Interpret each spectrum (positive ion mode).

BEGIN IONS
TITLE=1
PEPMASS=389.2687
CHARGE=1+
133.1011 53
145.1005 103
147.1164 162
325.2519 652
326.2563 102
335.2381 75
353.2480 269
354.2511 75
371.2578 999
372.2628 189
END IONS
The ion is C24H37O4+. Class: Steroids and steroid derivatives. (p = 1.00). RT = 218 s.
Assigned peaks: 371.2578 = C24H35O3+ (loss of H2O); 353.2480 = C24H33O2+ (loss of 2 H2O); 325.2519 = C23H33O+ (loss of CH2O2 + H2O); 147.1164 = C11H15+; 145.1005 = C11H13+; 133.1011 = C10H13+

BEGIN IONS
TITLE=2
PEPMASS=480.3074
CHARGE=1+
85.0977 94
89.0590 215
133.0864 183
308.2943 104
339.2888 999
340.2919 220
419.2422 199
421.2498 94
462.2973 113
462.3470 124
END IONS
lysophosphatidylethanolamine; LPE 18:1; C23H46NO7P; [M+H]+. Double-bond position and branching are not determined. RT = 266 s.
Assigned peaks: 462.2973 = C23H45NO6P+ (loss of H2O); 339.2888 = C21H39O3+; 308.2943 = C20H38NO+; 133.0864 = C6H13O3+; 89.0590 = C4H9O2+

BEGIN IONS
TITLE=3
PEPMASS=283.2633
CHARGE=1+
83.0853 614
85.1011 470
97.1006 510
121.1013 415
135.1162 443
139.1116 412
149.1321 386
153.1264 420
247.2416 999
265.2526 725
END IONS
The ion is C18H35O2+. (p = 1.00). RT = 298 s.
Assigned peaks: 265.2526 = C18H33O+ (loss of H2O); 247.2416 = C18H31+ (loss of 2 H2O); 153.1264 = C10H17O+; 149.1321 = C11H17+; 139.1116 = C9H15O+; 135.1162 = C10H15+; 121.1013 = C9H13+; 97.1006 = C7H13+; 85.1011 = C6H13+; 83.0853 = C6H11+

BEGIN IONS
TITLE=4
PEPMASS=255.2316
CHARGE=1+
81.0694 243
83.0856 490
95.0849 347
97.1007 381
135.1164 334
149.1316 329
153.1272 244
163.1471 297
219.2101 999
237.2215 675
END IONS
The ion is C16H31O2+. (p = 1.00). RT = 258 s.
Assigned peaks: 237.2215 = C16H29O+ (loss of H2O); 219.2101 = C16H27+ (loss of 2 H2O); 153.1272 = C10H17O+; 135.1164 = C10H15+; 97.1007 = C7H13+; 95.0849 = C7H11+; 83.0856 = C6H11+; 81.0694 = C6H9+

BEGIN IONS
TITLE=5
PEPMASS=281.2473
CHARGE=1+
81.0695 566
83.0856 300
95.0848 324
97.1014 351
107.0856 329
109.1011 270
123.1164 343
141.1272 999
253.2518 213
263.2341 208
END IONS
The ion is C18H33O2+. (p = 1.00). RT = 313 s.
Assigned peaks: 253.2518 = C17H33O+ (loss of CO); 141.1272 = C9H17O+; 123.1164 = C9H15+; 109.1011 = C8H13+; 107.0856 = C8H11+; 97.1014 = C7H13+; 95.0848 = C7H11+; 83.0856 = C6H11+; 81.0695 = C6H9+

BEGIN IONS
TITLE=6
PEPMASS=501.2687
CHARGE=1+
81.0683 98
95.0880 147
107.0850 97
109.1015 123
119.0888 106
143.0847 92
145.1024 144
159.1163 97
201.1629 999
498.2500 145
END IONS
The ion is C25H41O10+. (p = 0.92). RT = 225 s.
Assigned peaks: 201.1629 = C15H21+; 159.1163 = C12H15+; 143.0847 = C11H11+; 109.1015 = C8H13+; 107.0850 = C8H11+

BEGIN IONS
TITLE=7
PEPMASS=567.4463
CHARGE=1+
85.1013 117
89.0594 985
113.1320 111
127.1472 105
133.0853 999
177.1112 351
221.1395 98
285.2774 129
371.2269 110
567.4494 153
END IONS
C30H63O9+; most likely C30H62O9 as [M+H]+. No structure assigned. Class: Organooxygen compounds. (p = 0.95). RT = 322 s.
Possible structures for C30H62O9 [M+H]+ (probability): CCCCCCCCCCCCCCOCCOCCOCCOCCOCCOCCOCCOCCO (0.49); not listed (0.51)
Assigned peaks: 567.4494 = C30H63O9+ precursor; 371.2269 = C16H35O9+; 285.2774 = C18H37O2+; 177.1112 = C8H17O4+; 133.0853 = C6H13O3+; 127.1472 = C9H19+; 113.1320 = C8H17+; 89.0594 = C4H9O2+; 85.1013 = C6H13+

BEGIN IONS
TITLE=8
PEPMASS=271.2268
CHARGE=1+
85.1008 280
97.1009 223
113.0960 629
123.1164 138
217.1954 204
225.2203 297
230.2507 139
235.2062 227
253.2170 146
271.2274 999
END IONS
The ion is C16H31O3+. (p = 1.00). RT = 269 s.
Assigned peaks: 271.2274 = C16H31O3+ precursor; 235.2062 = C16H27O+ (loss of 2 H2O); 225.2203 = C15H29O+ (loss of CH2O2); 217.1954 = C16H25+ (loss of 3 H2O); 123.1164 = C9H15+; 113.0960 = C7H13O+; 97.1009 = C7H13+; 85.1008 = C6H13+

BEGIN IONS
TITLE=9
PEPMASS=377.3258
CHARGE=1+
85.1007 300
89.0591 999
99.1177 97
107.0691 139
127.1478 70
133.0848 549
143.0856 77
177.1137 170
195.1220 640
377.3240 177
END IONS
C21H45O5+; most likely C21H44O5 as [M+H]+. No structure assigned. Class: Organooxygen compounds. (p = 0.98). RT = 318 s.
Possible structures for C21H44O5 [M+H]+ (probability): 2-[2-[2-(2-tridecoxyethoxy)ethoxy]ethoxy]ethanol, CCCCCCCCCCCCCOCCOCCOCCOCCO (0.43); 2-[2-[2-[2-(11-methyldodecoxy)ethoxy]ethoxy]ethoxy]ethanol, CC(C)CCCCCCCCCCOCCOCCOCCOCCO (0.05); not listed (0.52)
Assigned peaks: 377.3240 = C21H45O5+ precursor; 195.1220 = C8H19O5+; 127.1478 = C9H19+; 107.0691 = C4H11O3+; 85.1007 = C6H13+

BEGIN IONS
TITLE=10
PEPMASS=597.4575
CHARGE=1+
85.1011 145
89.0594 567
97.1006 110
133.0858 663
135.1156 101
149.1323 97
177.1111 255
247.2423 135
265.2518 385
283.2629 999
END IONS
C31H65O10+; most likely C31H64O10 as [M+H]+. No structure assigned. Class: Organooxygen compounds. (p = 0.94). RT = 299 s.
Possible structures for C31H64O10 [M+H]+ (probability): CCCCCCCCCCCCCOCCOCCOCCOCCOCCOCCOCCOCCOCCO (0.22); CC(C)CCCCCCCCCCOCCOCCOCCOCCOCCOCCOCCOCCOCCO (0.05); not listed (0.73)
Assigned peaks: 283.2629 = C18H35O2+; 265.2518 = C18H33O+; 247.2423 = C18H31+; 177.1111 = C8H17O4+; 149.1323 = C11H17+; 135.1156 = C10H15+; 133.0858 = C6H13O3+; 97.1006 = C7H13+; 89.0594 = C4H9O2+; 85.1011 = C6H13+

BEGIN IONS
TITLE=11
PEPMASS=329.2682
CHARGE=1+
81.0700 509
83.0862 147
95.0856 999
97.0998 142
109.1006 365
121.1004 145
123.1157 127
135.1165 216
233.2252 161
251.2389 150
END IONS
Best ion formula, uncertain: C19H37O4+. This ion alone may not settle the call. (p = 0.79). RT = 298 s.
Assigned peaks: 233.2252 = C17H29+ (loss of C2H8O4); 135.1165 = C10H15+; 123.1157 = C9H15+; 121.1004 = C9H13+; 109.1006 = C8H13+; 95.0856 = C7H11+; 83.0862 = C6H11+; 81.0700 = C6H9+

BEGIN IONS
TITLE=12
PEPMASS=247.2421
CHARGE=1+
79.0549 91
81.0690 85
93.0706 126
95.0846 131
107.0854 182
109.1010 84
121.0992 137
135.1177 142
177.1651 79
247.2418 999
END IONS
The ion is C18H31+. This ion alone may not settle the call. (p = 0.98). RT = 301 s.
Assigned peaks: 247.2418 = C18H31+ precursor; 109.1010 = C8H13+; 107.0854 = C8H11+; 95.0846 = C7H11+; 93.0706 = C7H9+; 81.0690 = C6H9+; 79.0549 = C6H7+

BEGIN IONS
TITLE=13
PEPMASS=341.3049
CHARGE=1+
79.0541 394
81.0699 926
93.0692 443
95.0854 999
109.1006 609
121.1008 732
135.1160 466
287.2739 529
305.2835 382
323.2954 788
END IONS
C21H41O3+; most likely C21H40O3 as [M+H]+. No structure assigned. (p = 0.98). RT = 310 s.
Possible structures for C21H40O3 [M+H]+ (probability): henicosa-12,15-diene-1,2,4-triol, CCCCCC=CCC=CCCCCCCCC(O)CC(O)CO (0.27); henicosa-12,15-diene-1,2,3-triol, CCCCCC=CCC=CCCCCCCCCC(O)C(O)CO (0.05); not listed (0.68)
Assigned peaks: 305.2835 = C21H37O+ (loss of 2 H2O); 287.2739 = C21H35+ (loss of 3 H2O); 135.1160 = C10H15+; 121.1008 = C9H13+; 109.1006 = C8H13+; 95.0854 = C7H11+; 93.0692 = C7H9+; 81.0699 = C6H9+; 79.0541 = C6H7+

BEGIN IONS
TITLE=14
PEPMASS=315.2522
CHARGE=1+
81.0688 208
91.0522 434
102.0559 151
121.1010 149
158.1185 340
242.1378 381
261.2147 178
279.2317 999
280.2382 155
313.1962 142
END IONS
The ion is C18H35O4+. (p = 0.97). RT = 207 s.
Assigned peaks: 279.2317 = C18H31O2+ (loss of 2 H2O); 121.1010 = C9H13+; 81.0688 = C6H9+

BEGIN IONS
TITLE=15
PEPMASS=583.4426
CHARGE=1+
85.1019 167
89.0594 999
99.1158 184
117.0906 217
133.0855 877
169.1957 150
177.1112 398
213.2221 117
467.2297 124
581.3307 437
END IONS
Polidocanol, CCCCCCCCCCCCOCCOCCOCCOCCOCCOCCOCCOCCOCCO or a close isomer (C30H62O10, [M+H]+). (p = 0.91). RT = 280 s.
Possible structures for C30H62O10 [M+H]+ (probability): Polidocanol, CCCCCCCCCCCCOCCOCCOCCOCCOCCOCCOCCOCCOCCO (0.47); not listed (0.53)
Assigned peaks: 177.1112 = C8H17O4+; 169.1957 = C12H25+; 133.0855 = C6H13O3+; 117.0906 = C6H13O2+; 99.1158 = C7H15+; 89.0594 = C4H9O2+; 85.1019 = C6H13+

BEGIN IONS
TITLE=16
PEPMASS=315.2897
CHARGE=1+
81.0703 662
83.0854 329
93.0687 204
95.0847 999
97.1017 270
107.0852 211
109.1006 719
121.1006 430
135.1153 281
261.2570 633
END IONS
The ion is C19H39O3+. (p = 1.00). RT = 303 s.
Assigned peaks: 261.2570 = C19H33+ (loss of 3 H2O); 121.1006 = C9H13+; 109.1006 = C8H13+; 107.0852 = C8H11+; 97.1017 = C7H13+; 95.0847 = C7H11+; 93.0687 = C7H9+; 83.0854 = C6H11+; 81.0703 = C6H9+

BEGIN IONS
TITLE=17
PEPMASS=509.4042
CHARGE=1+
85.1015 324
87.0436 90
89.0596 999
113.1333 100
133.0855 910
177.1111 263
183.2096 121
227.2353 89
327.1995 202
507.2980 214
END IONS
C27H57O8+; most likely C27H56O8 as [M+H]+. No structure assigned. (p = 0.96). RT = 306 s.
Possible structures for C27H56O8 [M+H]+ (probability): CCCCCCCCCCCCCOCCOCCOCCOCCOCCOCCOCCO (0.13); CC(C)CCCCCCCCCCOCCOCCOCCOCCOCCOCCOCCO (0.09); not listed (0.78)
Assigned peaks: 327.1995 = C14H31O8+; 183.2096 = C13H27+; 87.0436 = C4H7O2+; 85.1015 = C6H13+

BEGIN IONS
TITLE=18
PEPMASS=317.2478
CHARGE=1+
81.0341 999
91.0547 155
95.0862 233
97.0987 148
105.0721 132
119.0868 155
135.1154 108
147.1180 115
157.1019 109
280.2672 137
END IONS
The ion is C21H33O2+. (p = 0.93). RT = 246 s.
Possible structures for C21H32O2 [M+H]+ (probability): pregnenolone, CC(=O)C1CCC2C3CC=C4CC(O)CCC4(C)C3CCC12C (0.07); C=C1CCC2C(C)(C)CCCC2(C)C1CC(OC)c1ccoc1 (0.04); not listed (0.89)
Assigned peaks: 95.0862 = C7H11+; 91.0547 = C7H7+; 81.0341 = C5H5O+

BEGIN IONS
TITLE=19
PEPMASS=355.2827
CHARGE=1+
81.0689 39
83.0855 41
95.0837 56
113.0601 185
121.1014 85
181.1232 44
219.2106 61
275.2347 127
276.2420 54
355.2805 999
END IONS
The ion is C19H40NaO4+. This ion alone may not settle the call. (p = 0.94). RT = 325 s.
Assigned peaks: 355.2805 = C19H40NaO4+ precursor; 219.2106 = C16H27+; 121.1014 = C9H13+; 113.0601 = C6H9O2+; 83.0855 = C6H11+; 81.0689 = C6H9+

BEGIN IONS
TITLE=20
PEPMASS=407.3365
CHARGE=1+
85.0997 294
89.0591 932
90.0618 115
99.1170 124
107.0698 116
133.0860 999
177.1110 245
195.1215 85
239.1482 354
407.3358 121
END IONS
[M+H]+ of C22H46O6. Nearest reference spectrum Laureth-5, CCCCCCCCCCCCOCCOCCOCCOCCOCCO; the fit is partial, so an isomer is as likely. Branching and double-bond position are not determined by this spectrum. Belongs to Organic oxygen compounds > Organooxygen compounds. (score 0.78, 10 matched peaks). RT = 291 s.
Assigned peaks: 407.3358 = C22H47O6+ precursor; 239.1482 = C10H23O6+; 195.1215 = C8H19O5+; 99.1170 = C7H15+

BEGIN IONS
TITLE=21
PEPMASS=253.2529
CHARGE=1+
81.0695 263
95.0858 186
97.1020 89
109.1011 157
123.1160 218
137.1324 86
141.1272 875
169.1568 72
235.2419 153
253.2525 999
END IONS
The ion is C17H33O+. (p = 1.00). RT = 311 s.
Assigned peaks: 253.2525 = C17H33O+ precursor; 235.2419 = C17H31+ (loss of H2O); 141.1272 = C9H17O+; 137.1324 = C10H17+; 123.1160 = C9H15+; 109.1011 = C8H13+; 97.1020 = C7H13+; 95.0858 = C7H11+; 81.0695 = C6H9+

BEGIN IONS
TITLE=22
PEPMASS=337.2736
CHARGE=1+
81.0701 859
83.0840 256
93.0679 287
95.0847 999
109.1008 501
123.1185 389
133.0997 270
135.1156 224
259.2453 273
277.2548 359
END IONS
The ion is C21H37O3+. This ion alone may not settle the call. (p = 0.98). RT = 317 s.
Assigned peaks: 135.1156 = C10H15+; 109.1008 = C8H13+; 95.0847 = C7H11+; 81.0701 = C6H9+

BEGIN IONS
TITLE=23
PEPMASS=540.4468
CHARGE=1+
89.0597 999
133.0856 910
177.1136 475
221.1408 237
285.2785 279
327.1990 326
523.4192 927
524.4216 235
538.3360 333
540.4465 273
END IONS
The ion is C28H62NO8+. Class: Organooxygen compounds. (p = 0.99). RT = 327 s.
Assigned peaks: 540.4465 = C28H62NO8+ precursor; 523.4192 = C28H59O8+ (loss of NH3); 285.2785 = C18H37O2+

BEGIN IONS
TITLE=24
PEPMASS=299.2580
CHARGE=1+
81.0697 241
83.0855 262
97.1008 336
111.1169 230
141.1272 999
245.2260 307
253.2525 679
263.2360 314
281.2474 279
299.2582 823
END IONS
The ion is C18H35O3+. Class: Fatty Acyls. (p = 1.00). RT = 310 s.
Assigned peaks: 299.2582 = C18H35O3+ precursor; 281.2474 = C18H33O2+ (loss of H2O); 263.2360 = C18H31O+ (loss of 2 H2O); 253.2525 = C17H33O+ (loss of CH2O2); 245.2260 = C18H29+ (loss of 3 H2O); 141.1272 = C9H17O+; 111.1169 = C8H15+; 97.1008 = C7H13+; 83.0855 = C6H11+; 81.0697 = C6H9+

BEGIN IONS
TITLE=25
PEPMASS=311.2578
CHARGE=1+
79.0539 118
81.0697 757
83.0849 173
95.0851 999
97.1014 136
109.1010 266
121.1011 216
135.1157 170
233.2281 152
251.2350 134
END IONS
The ion is C19H35O3+. Class: Fatty Acyls. (p = 1.00). RT = 296 s.
Assigned peaks: 135.1157 = C10H15+; 121.1011 = C9H13+; 109.1010 = C8H13+; 97.1014 = C7H13+; 95.0851 = C7H11+; 83.0849 = C6H11+; 81.0697 = C6H9+; 79.0539 = C6H7+

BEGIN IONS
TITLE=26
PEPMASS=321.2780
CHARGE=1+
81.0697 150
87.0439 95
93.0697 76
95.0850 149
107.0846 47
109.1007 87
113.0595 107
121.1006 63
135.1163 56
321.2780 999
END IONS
The ion is C21H37O2+. (p = 1.00). RT = 319 s.
Assigned peaks: 321.2780 = C21H37O2+ precursor; 135.1163 = C10H15+; 121.1006 = C9H13+; 113.0595 = C6H9O2+; 109.1007 = C8H13+; 107.0846 = C8H11+; 95.0850 = C7H11+; 93.0697 = C7H9+; 87.0439 = C4H7O2+; 81.0697 = C6H9+

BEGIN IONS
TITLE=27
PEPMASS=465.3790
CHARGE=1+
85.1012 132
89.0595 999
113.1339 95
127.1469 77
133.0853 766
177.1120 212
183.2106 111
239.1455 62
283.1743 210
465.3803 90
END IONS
C25H53O7+; most likely C25H52O7 as [M+H]+. No structure assigned. (p = 0.97). RT = 307 s.
Possible structures for C25H52O7 [M+H]+ (probability): CCCCCCCCCCCCCOCCOCCOCCOCCOCCOCCO (0.30); CC(C)CCCCCCCCCCOCCOCCOCCOCCOCCOCCO (0.05); not listed (0.65)
Assigned peaks: 465.3803 = C25H53O7+ precursor; 283.1743 = C12H27O7+; 183.2106 = C13H27+; 127.1469 = C9H19+; 85.1012 = C6H13+

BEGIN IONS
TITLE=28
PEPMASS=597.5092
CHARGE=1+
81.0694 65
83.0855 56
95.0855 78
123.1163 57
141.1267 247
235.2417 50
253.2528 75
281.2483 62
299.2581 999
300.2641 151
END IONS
The ion is C36H69O6+. Class: Fatty Acyls. (p = 1.00). RT = 314 s.
Assigned peaks: 299.2581 = C18H35O3+; 253.2528 = C17H33O+; 235.2417 = C17H31+; 141.1267 = C9H17O+; 123.1163 = C9H15+; 95.0855 = C7H11+; 83.0855 = C6H11+; 81.0694 = C6H9+

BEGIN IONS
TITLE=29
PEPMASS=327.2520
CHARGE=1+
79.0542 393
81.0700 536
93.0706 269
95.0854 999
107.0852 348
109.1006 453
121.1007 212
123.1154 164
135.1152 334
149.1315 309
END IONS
C19H35O4+; most likely C19H34O4 as [M+H]+. No structure assigned. Class: Fatty Acyls. (p = 0.81). RT = 254 s.
Possible structures for C19H34O4 [M+H]+ (probability): Avocadyne Acetate, C#CCCCCCCCCCCCC(O)CC(O)COC(C)=O (0.30); 1,2-dihydroxyheptadec-16-yn-4-yl acetate, C#CCCCCCCCCCCCC(CC(O)CO)OC(C)=O (0.05); not listed (0.65)
Assigned peaks: 149.1315 = C11H17+; 121.1007 = C9H13+; 109.1006 = C8H13+; 107.0852 = C8H11+; 95.0854 = C7H11+; 93.0706 = C7H9+; 81.0700 = C6H9+; 79.0542 = C6H7+

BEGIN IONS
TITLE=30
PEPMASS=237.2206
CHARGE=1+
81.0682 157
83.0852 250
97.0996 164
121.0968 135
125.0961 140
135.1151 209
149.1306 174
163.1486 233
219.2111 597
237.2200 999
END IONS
The ion is C16H29O+. (p = 1.00). RT = 258 s.
Possible structures for C16H28O [M+H]+ (probability): Ambroxide, CC1(C)CCCC2(C)C1CCC1(C)OCCC12 (0.23); not listed (0.77)
Assigned peaks: 237.2200 = C16H29O+ precursor; 219.2111 = C16H27+ (loss of H2O); 163.1486 = C12H19+ (loss of C4H10O); 125.0961 = C8H13O+; 83.0852 = C6H11+

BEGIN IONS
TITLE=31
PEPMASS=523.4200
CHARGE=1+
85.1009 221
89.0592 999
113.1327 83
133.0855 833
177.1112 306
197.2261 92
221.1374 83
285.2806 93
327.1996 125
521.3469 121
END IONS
C28H59O8+; most likely C28H58O8 as [M+H]+. No structure assigned. Class: Organooxygen compounds. (p = 0.95). RT = 324 s.
Possible structures for C28H58O8 [M+H]+ (probability): CCCCCCCCCCCCCCOCCOCCOCCOCCOCCOCCOCCO (0.30); not listed (0.70)
Assigned peaks: 327.1996 = C14H31O8+; 197.2261 = C14H29+; 113.1327 = C8H17+; 85.1009 = C6H13+

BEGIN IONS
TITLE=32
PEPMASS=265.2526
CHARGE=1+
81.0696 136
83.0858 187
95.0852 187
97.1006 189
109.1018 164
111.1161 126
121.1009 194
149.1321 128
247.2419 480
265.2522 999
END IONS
The ion is C18H33O+. Class: Fatty Acyls. Possibly formed in the source. (p = 1.00). RT = 301 s.
Assigned peaks: 265.2522 = C18H33O+ precursor; 247.2419 = C18H31+ (loss of H2O); 149.1321 = C11H17+; 121.1009 = C9H13+; 111.1161 = C8H15+; 109.1018 = C8H13+; 97.1006 = C7H13+; 95.0852 = C7H11+; 83.0858 = C6H11+; 81.0696 = C6H9+

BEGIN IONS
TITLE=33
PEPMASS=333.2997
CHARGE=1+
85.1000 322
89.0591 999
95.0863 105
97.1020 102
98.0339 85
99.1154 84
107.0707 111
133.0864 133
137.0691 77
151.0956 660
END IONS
C19H41O4+; most likely C19H40O4 as [M+H]+. No structure assigned. Class: Organooxygen compounds. (p = 0.96). RT = 324 s.
Possible structures for C19H40O4 [M+H]+ (probability): 2-[2-(2-tridecoxyethoxy)ethoxy]ethanol, CCCCCCCCCCCCCOCCOCCOCCO (0.43); 2-[2-(2-tridecan-6-yloxyethoxy)ethoxy]ethanol, CCCCCCCC(CCCCC)OCCOCCOCCO (0.03); not listed (0.54)
Assigned peaks: 151.0956 = C6H15O4+; 107.0707 = C4H11O3+; 95.0863 = C7H11+; 85.1000 = C6H13+

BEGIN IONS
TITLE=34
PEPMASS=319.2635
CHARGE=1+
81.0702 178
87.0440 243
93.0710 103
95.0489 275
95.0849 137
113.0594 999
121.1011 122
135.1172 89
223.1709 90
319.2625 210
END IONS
The ion is C21H35O2+. (p = 1.00). RT = 301 s.
Assigned peaks: 319.2625 = C21H35O2+ precursor; 135.1172 = C10H15+; 121.1011 = C9H13+; 113.0594 = C6H9O2+; 95.0849 = C7H11+; 95.0489 = C6H7O+; 87.0440 = C4H7O2+; 81.0702 = C6H9+

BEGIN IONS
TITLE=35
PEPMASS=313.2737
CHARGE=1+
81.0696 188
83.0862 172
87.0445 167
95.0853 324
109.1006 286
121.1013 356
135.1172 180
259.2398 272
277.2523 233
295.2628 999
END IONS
C19H37O3+; most likely C19H36O3 as [M+H]+. No structure assigned. (p = 0.89). RT = 280 s.
Assigned peaks: 295.2628 = C19H35O2+ (loss of H2O); 277.2523 = C19H33O+ (loss of 2 H2O); 135.1172 = C10H15+; 121.1013 = C9H13+; 109.1006 = C8H13+; 95.0853 = C7H11+; 87.0445 = C4H7O2+; 83.0862 = C6H11+; 81.0696 = C6H9+

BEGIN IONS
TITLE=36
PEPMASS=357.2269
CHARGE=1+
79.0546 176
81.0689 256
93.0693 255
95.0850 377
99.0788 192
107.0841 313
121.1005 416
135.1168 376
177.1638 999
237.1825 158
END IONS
C19H33O6+; most likely C19H32O6 as [M+H]+. No structure assigned. (p = 0.96). RT = 234 s.
Assigned peaks: 177.1638 = C13H21+; 135.1168 = C10H15+; 121.1005 = C9H13+; 95.0850 = C7H11+; 93.0693 = C7H9+; 81.0689 = C6H9+; 79.0546 = C6H7+

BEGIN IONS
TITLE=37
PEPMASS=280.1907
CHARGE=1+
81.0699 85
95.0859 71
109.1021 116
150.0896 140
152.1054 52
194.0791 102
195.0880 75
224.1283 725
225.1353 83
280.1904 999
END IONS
C16H26NO3+; most likely C16H25NO3 as [M+H]+. No structure assigned. (p = 0.91). RT = 262 s.
Assigned peaks: 280.1904 = C16H26NO3+ precursor; 225.1353 = C12H19NO3+•; 224.1283 = C12H18NO3+ (loss of C4H8); 195.0880 = C10H13NO3+•; 95.0859 = C7H11+; 81.0699 = C6H9+

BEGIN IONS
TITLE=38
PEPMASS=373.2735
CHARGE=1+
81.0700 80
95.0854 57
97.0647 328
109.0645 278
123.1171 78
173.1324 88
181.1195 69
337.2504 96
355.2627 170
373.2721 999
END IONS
The ion is C24H37O3+. Class: Steroids and steroid derivatives. (p = 1.00). RT = 275 s.
Possible structures for C24H36O3 [M+H]+ (probability): CC(=O)OCC(C)C1CCC2C3CCC4=CC(=O)CCC4(C)C3CCC12C (0.14); CC12CCC(=O)C=C1CCC1(C)C2(C)CCC2(C)C(C(=O)CO)CCC21C (0.05); CCC(OC(C)=O)C1CCC2C3CCC4=CC(=O)CCC4(C)C3CCC12C (0.04); Testosterone valerate, CCCCC(=O)OC1CCC2C3CCC4=CC(=O)CCC4(C)C3CCC12C (0.04); not listed (0.73)
Assigned peaks: 355.2627 = C24H35O2+ (loss of H2O); 337.2504 = C24H33O+ (loss of 2 H2O); 173.1324 = C13H17+; 123.1171 = C9H15+; 109.0645 = C7H9O+; 97.0647 = C6H9O+; 95.0854 = C7H11+; 81.0700 = C6H9+

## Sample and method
Organism: Homo sapiens
Instrument: maXis
Preparation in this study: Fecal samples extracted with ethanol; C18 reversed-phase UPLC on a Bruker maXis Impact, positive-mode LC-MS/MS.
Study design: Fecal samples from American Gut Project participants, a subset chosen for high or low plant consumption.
Sample: method: C18 RP-UPLC, Bruker maXis Impact, positive mode; extract: ethanol; material: feces
Title: AGP high/low plant consumption subset
Keywords: fecal, human
Repository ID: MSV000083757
